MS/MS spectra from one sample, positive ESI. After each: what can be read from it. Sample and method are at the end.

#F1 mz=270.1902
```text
59.0493: 662 (C3H7O+)
89.0597: 659 (C4H9O2+)
103.0753: 1000 (C5H11O2+ (piece *CCOCCOC))
113.0479: 37
125.0710: 211
133.0859: 420 (C6H13O3+)
137.0708: 71
147.1015: 259 (C7H15O3+ (piece *CCOCCOCCOC))
177.1119: 85 (C8H17O4+ loss of C3H11NO2)
214.0430: 46
230.8136: 39
253.1643: 198 (C11H25O6+ loss of NH3)
```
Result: Best structure, with high confidence: 2,5,8,11,14-Pentaoxahexadecan-16-ol, COCCOCCOCCOCCOCCO (C11H24O6, [M+NH4]+). Estimated probability 0.91. Eluted at 11.2 min.
Possible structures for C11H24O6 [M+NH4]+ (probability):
- 2,5,8,11,14-Pentaoxahexadecan-16-ol, COCCOCCOCCOCCOCCO: 91%
- other: 9%

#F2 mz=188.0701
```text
74.8944: 7
81.0334: 8
84.0443: 10
110.1044: 9
128.0846: 6
129.1724: 7
138.0912: 22
153.0913: 7
156.1022: 20
160.0968: 10
170.0599: 324 (C11H8NO+ loss of H2O)
170.0814: 13
170.1178: 24
171.1018: 13
173.0837: 11
188.0706: 1000 (precursor)
```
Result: Composition C11H10NO2+; not identified further. Estimated probability 0.94. Eluted at 11.4 min.

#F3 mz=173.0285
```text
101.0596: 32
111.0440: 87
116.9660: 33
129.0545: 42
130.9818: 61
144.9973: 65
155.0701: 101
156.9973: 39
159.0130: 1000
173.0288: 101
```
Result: Unknown. Eluted at 10.9 min.

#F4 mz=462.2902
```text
57.0336: 66
59.0493: 23
87.0440: 77 (C4H7O2+)
89.0596: 993 (C4H9O2+)
101.0597: 197
107.0702: 28
133.0858: 1000 (C6H13O3+)
145.0858: 328
151.0964: 37
177.1120: 82 (C8H17O4+)
189.1120: 57
195.1225: 34
207.1224: 31
```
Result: Level 3: related to the [M+NH4]+ ion of undecaethylene glycol, OCCOCCOCCOCCOCCOCCOCCOCCOCCOCCOCCO, with -C3H6O (-58.0419 Da). Likely C19H40O11, observed as [M+NH4]+. Treat the relationship as a lead only. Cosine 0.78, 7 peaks. Eluted at 11.6 min.

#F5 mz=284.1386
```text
73.0284: 36 (C3H5O2+)
89.0596: 68
94.0649: 21 (C6H8N+)
119.0602: 39 (C7H7N2+)
133.0858: 43
148.0755: 244 (C9H10NO+)
177.1121: 10
195.0917: 37 (C13H11N2+ loss of C3H7NO2)
212.1180: 376 (C13H14N3+ loss of C3H4O2)
239.1480: 25
252.0213: 8
266.1284: 9
269.9932: 51
270.0312: 9
284.1386: 1000 (precursor)
```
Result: Composition C16H18N3O2+; not identified further. Estimated probability 0.99. Eluted at 10.8 min.

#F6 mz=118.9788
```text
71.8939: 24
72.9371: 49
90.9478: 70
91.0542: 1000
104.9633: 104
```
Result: Unknown. Eluted at 10.4 min.

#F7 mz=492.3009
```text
57.0337: 207 (C3H5O+)
59.0493: 51 (C3H7O+)
75.0441: 42 (C3H7O2+)
83.0491: 32
87.0440: 97 (C4H7O2+)
89.0597: 916 (C4H9O2+)
99.0440: 120 (C5H7O2+)
101.0597: 1000 (C5H9O2+)
107.0702: 82 (C4H11O3+)
119.0702: 76 (C5H11O3+)
131.0705: 30
133.0858: 516 (C6H13O3+)
145.0858: 626 (C7H13O3+)
151.0965: 52 (C6H15O4+)
163.0963: 238 (C7H15O4+)
167.0245: 21
177.1122: 45 (C8H17O4+)
189.1119: 36
207.1225: 152 (C9H19O5+)
219.1219: 22
225.1334: 20
251.1490: 45 (C11H23O6+)
257.9810: 25
269.1436: 21
269.1591: 29
313.1850: 27
```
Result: Ion C20H46NO12+, likely [M+NH4]+ of C20H42O12; structure open. Estimated probability 0.99. Eluted at 11.3 min.
Possible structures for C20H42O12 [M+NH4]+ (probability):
- OCCOCCOCCOCC(O)COCCOCC(O)COCCOCCOCCO (in silico): 14%
- other: 86%

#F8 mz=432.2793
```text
87.0440: 50 (C4H7O2+)
89.0596: 1000 (C4H9O2+)
107.0701: 27
131.0700: 22
133.0858: 668 (C6H13O3+)
177.1119: 124 (C8H17O4+)
```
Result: [M+NH4]+ of C18H38O10: Nonaethylene glycol, OCCOCCOCCOCCOCCOCCOCCOCCOCCO, or an isomer much like it. Likely class: Organooxygen compounds. Estimated probability 0.93. Eluted at 11.3 min.
Possible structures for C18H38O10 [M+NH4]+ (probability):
- Nonaethylene glycol, OCCOCCOCCOCCOCCOCCOCCOCCOCCO: 44%
- other: 56%

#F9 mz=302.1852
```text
100.0756: 594 (C5H10NO+)
117.1021: 43 (C5H13N2O+)
129.1021: 79 (C6H13N2O+)
155.1177: 158 (C8H15N2O+)
160.0755: 25
168.0806: 230 (C12H10N+)
169.1334: 106 (C9H17N2O+)
186.0912: 1000 (C12H12NO+)
225.1384: 22
284.1750: 50 (C17H22N3O+ loss of H2O)
302.1863: 168 (precursor)
```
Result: Ion C17H24N3O2+, likely [M+H]+ of C17H23N3O2; structure open. Estimated probability 0.83. Eluted at 10.9 min.

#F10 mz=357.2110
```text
57.0336: 228 (C3H5O+)
59.0493: 39
87.0441: 45 (C4H7O2+)
89.0597: 1000 (C4H9O2+)
101.0597: 537 (C5H9O2+)
107.0702: 51 (C4H11O3+)
133.0858: 331 (C6H13O3+)
145.0858: 313 (C7H13O3+)
151.0964: 69 (C6H15O4+)
163.0962: 23
207.1226: 32
```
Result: Ion C15H33O9+, likely [M+H]+ of C15H32O9; structure open. Likely class: Glycerolipids. Estimated probability 0.99. Eluted at 10.7 min.
Possible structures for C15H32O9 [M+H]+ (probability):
- 1,3-bis[2-[2-(2-hydroxyethoxy)ethoxy]ethoxy]propan-2-ol, OCCOCCOCCOCC(O)COCCOCCOCCO: 10%
- OCCOCCOCCOCCOCC(O)COCCOCCO (in silico): 7%
- other: 83%

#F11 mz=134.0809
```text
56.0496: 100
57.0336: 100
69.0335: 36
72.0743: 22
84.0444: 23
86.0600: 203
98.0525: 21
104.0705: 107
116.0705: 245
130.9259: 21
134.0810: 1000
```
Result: Unknown. Eluted at 10.4 min.

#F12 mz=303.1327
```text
100.0756: 22
186.0914: 29
187.0945: 70
195.0916: 226 (C13H11N2+)
207.0919: 35
225.1021: 20
267.1124: 28
285.1226: 1000 (C16H17N2O3+ loss of H2O)
303.1330: 397 (precursor)
```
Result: Composition C16H19N2O4+; not identified further. Estimated probability 0.99. Eluted at 11.0 min.
Possible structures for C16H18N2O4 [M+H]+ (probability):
- Aspergillspin B, OCC(O)C(O)CC(O)c1nccc2c1[nH]c1ccccc12: 39%
- other: 61%

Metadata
Instrument: Q Exactive HF
This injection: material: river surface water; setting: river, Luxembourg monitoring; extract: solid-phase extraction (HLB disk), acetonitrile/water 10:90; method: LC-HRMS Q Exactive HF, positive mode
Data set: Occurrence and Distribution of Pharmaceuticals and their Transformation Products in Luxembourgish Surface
